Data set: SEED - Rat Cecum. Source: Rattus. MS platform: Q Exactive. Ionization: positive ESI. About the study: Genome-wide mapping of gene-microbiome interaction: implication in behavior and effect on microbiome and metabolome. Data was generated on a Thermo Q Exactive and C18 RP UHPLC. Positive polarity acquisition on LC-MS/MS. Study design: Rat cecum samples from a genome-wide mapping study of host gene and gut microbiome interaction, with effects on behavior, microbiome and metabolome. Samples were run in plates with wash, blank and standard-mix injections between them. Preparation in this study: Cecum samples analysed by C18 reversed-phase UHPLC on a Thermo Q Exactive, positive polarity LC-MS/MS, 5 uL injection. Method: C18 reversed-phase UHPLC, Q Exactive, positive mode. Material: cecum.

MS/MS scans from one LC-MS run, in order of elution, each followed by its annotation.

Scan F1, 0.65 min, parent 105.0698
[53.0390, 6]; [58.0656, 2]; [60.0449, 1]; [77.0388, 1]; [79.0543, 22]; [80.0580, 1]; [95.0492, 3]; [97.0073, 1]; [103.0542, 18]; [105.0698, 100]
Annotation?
Ion formula C8H9+; adduct and structure open. Estimated probability 1.00.
Assigned peaks: 105.0698 C8H9+ precursor; 79.0543 C6H7+; 53.0390 C4H5+

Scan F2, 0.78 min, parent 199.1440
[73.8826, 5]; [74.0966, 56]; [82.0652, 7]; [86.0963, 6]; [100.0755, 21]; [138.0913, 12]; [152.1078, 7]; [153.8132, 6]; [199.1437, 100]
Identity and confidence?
Ion formula C10H19N2O2+; adduct and structure open. Estimated probability 0.99.
Assigned peaks: 199.1437 C10H19N2O2+ precursor; 152.1078 C9H14NO+; 138.0913 C8H12NO+; 100.0755 C5H10NO+; 86.0963 C5H12N+; 82.0652 C5H8N+; 74.0966 C4H12N+
Structure candidates for C10H15NO2 [M+NH4]+, most likely first: Etilefrine, CCNCC(O)c1cccc(O)c1 (23%); none of these (77%)

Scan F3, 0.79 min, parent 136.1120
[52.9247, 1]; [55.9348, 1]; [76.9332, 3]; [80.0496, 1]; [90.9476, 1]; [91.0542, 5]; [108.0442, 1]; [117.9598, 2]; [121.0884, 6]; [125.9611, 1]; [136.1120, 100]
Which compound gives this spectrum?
Ion formula C9H14N+; adduct and structure open. Estimated probability 1.00.
Assigned peaks: 136.1120 C9H14N+ precursor; 121.0884 C8H11N+•; 91.0542 C7H7+; 80.0496 C5H6N+

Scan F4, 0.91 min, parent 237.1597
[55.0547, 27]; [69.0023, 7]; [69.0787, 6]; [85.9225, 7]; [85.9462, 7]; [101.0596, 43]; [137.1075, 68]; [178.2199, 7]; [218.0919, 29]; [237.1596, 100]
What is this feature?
Ion formula C13H21N2O2+; adduct and structure open. Estimated probability 0.98.
Assigned peaks: 237.1596 C13H21N2O2+ precursor; 137.1075 C8H13N2+; 101.0596 C5H9O2+; 55.0547 C4H7+

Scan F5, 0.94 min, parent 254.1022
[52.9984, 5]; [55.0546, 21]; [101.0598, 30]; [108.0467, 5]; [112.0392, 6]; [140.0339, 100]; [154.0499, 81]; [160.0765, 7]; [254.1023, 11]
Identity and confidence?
Ion formula C12H16NO5+; adduct and structure open. Likely class: Pyridines and derivatives. Estimated probability 0.99.
Assigned peaks: 254.1023 C12H16NO5+ precursor; 160.0765 C10H10NO+; 154.0499 C7H8NO3+; 140.0339 C6H6NO3+; 112.0392 C5H6NO2+; 101.0598 C5H9O2+; 55.0546 C4H7+

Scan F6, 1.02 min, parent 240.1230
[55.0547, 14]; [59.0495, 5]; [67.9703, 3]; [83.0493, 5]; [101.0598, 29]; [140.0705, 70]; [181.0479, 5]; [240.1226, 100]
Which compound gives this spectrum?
Ion formula C12H18NO4+; adduct and structure open. Estimated probability 0.99.
Assigned peaks: 240.1226 C12H18NO4+ precursor; 140.0705 C7H10NO2+; 101.0598 C5H9O2+; 83.0493 C5H7O+; 59.0495 C3H7O+; 55.0547 C4H7+
Structure candidates for C12H17NO4 [M+H]+, most likely first: CCc1c(O)c(=O)ccn1CCCCC(=O)O (in silico) (17%); none of these (83%)

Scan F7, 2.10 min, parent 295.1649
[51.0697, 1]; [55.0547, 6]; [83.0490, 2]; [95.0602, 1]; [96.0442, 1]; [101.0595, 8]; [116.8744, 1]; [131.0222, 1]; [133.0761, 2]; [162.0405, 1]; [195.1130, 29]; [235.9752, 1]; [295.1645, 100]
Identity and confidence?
Ion formula C15H23N2O4+; adduct and structure open. Estimated probability 1.00.
Assigned peaks: 295.1645 C15H23N2O4+ precursor; 195.1130 C10H15N2O2+; 133.0761 C8H9N2+; 101.0595 C5H9O2+; 96.0442 C5H6NO+; 95.0602 C5H7N2+; 83.0490 C5H7O+; 55.0547 C4H7+

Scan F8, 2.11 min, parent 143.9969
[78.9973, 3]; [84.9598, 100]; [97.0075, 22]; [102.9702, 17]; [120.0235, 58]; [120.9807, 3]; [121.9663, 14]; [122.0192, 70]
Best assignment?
Unassigned.

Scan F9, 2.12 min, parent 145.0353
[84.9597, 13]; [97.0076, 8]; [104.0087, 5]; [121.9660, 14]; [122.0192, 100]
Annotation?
No annotation.

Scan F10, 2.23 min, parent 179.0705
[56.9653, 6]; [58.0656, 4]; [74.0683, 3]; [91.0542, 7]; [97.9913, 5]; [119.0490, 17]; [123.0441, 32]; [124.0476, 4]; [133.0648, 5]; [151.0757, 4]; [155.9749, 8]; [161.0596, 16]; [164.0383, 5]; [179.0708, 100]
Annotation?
Likely formula C10H10O3 ([M+H]+, ion C10H11O3+). Estimated probability 0.91.
Assigned peaks: 179.0708 C10H11O3+ precursor; 161.0596 C10H9O2+; 151.0757 C9H11O2+; 133.0648 C9H9O+; 123.0441 C7H7O2+; 119.0490 C8H7O+; 91.0542 C7H7+
Structure candidates for C10H10O3 [M+H]+, most likely first: 5,6-dihydroxy-2-methyl-2,3-dihydroinden-1-one, CC1Cc2cc(O)c(O)cc2C1=O (17%); 3-(3,4-dihydroxyphenyl)-2-methylprop-2-enal, CC(C=O)=Cc1ccc(O)c(O)c1 (4%); 6,7-dihydroxy-3,4-dihydro-2H-naphthalen-1-one, O=C1CCCc2cc(O)c(O)cc21 (3%); none of these (76%)

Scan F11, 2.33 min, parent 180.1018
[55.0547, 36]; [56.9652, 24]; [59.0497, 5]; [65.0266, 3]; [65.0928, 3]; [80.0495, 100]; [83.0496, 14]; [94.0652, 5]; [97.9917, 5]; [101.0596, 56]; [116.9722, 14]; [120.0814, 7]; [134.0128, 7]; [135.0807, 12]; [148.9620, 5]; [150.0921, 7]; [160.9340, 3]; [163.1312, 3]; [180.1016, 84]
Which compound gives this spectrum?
Ion formula C10H14NO2+; adduct and structure open. Estimated probability 1.00.
Assigned peaks: 180.1016 C10H14NO2+ precursor; 150.0921 C9H12NO+; 135.0807 C9H11O+; 120.0814 C8H10N+; 101.0596 C5H9O2+; 94.0652 C6H8N+; 83.0496 C5H7O+; 80.0495 C5H6N+; 59.0497 C3H7O+; 55.0547 C4H7+
Structure candidates for C10H14NO2 [M]+, most likely first: carboxybutylpyridinium, O=C(O)CCCC[n+]1ccccc1 (29%); none of these (71%)

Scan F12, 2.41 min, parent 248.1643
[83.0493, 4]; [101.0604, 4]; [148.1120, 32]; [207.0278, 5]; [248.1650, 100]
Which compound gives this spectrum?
Ion formula C15H22NO2+; adduct and structure open. Estimated probability 0.98.
Assigned peaks: 248.1650 C15H22NO2+ precursor; 148.1120 C10H14N+; 101.0604 C5H9O2+; 83.0493 C5H7O+

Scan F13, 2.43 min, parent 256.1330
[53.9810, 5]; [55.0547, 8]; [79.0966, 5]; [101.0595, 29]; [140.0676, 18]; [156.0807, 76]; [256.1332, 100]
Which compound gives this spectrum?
Likely formula C16H18NO2 ([M]+, ion C16H18NO2+). Likely class: Pyridines and derivatives. Estimated probability 0.94.
Assigned peaks: 256.1332 C16H18NO2+ precursor; 156.0807 C11H10N+; 101.0595 C5H9O2+; 55.0547 C4H7+
Structure candidates for C16H18NO2 [M]+, most likely first: O=C(O)CCCC[n+]1ccc(-c2ccccc2)cc1 (in silico) (18%); O=C(O)CCCC[n+]1cccc(-c2ccccc2)c1 (in silico) (3%); none of these (79%)

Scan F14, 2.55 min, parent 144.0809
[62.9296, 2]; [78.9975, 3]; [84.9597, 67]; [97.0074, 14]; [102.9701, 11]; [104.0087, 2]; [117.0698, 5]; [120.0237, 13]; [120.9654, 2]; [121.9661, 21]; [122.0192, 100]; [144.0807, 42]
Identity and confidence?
Not annotated.

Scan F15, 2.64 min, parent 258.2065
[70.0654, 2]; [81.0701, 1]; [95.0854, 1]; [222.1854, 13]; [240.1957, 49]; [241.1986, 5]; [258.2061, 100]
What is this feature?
Likely formula C14H27NO3 ([M+H]+, ion C14H28NO3+). Estimated probability 0.95.
Assigned peaks: 258.2061 C14H28NO3+ precursor; 240.1957 C14H26NO2+; 222.1854 C14H24NO+; 70.0654 C4H8N+
Structure candidates for C14H27NO3 [M+H]+, most likely first: CC1NC(CCCCCCCC(=O)O)CCC1O (21%); none of these (79%)

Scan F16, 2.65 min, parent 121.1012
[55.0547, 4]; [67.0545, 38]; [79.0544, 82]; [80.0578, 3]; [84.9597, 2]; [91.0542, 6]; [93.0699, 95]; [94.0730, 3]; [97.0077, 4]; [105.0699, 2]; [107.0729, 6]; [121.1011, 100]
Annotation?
Ion formula C9H13+; adduct and structure open. Estimated probability 1.00.
Assigned peaks: 121.1011 C9H13+ precursor; 93.0699 C7H9+; 91.0542 C7H7+; 79.0544 C6H7+; 67.0545 C5H7+; 55.0547 C4H7+

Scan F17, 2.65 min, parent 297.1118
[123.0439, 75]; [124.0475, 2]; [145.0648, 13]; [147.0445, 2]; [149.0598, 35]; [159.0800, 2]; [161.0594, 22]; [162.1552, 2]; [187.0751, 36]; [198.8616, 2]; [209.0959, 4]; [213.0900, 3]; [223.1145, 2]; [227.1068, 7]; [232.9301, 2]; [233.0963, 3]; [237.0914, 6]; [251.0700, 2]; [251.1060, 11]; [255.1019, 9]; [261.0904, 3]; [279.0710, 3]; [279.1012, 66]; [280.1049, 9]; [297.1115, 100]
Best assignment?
Ion formula C18H17O4+; adduct and structure open. Estimated probability 1.00.
Assigned peaks: 297.1115 C18H17O4+ precursor; 279.1012 C18H15O3+; 261.0904 C18H13O2+; 255.1019 C16H15O3+; 251.1060 C17H15O2+; 237.0914 C16H13O2+; 227.1068 C15H15O2+; 213.0900 C14H13O2+; 209.0959 C15H13O+; 187.0751 C12H11O2+; 161.0594 C10H9O2+; 149.0598 C9H9O2+; 145.0648 C10H9O+; 123.0439 C7H7O2+

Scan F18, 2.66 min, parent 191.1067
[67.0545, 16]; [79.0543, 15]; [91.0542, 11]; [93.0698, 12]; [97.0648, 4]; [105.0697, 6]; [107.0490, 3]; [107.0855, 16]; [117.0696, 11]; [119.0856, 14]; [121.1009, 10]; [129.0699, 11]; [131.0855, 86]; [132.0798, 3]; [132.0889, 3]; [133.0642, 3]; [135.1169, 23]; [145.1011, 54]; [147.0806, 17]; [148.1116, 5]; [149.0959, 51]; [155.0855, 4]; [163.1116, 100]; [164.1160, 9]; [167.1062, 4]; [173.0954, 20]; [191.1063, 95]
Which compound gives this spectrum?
Ion formula C12H15O2+; adduct and structure open. Estimated probability 1.00.
Assigned peaks: 191.1063 C12H15O2+ precursor; 173.0954 C12H13O+; 163.1116 C11H15O+; 149.0959 C10H13O+; 147.0806 C10H11O+; 145.1011 C11H13+; 135.1169 C10H15+; 131.0855 C10H11+; 129.0699 C10H9+; 121.1009 C9H13+; 119.0856 C9H11+; 117.0696 C9H9+; 107.0855 C8H11+; 105.0697 C8H9+; 97.0648 C6H9O+; 93.0698 C7H9+; 91.0542 C7H7+; 79.0543 C6H7+; 67.0545 C5H7+
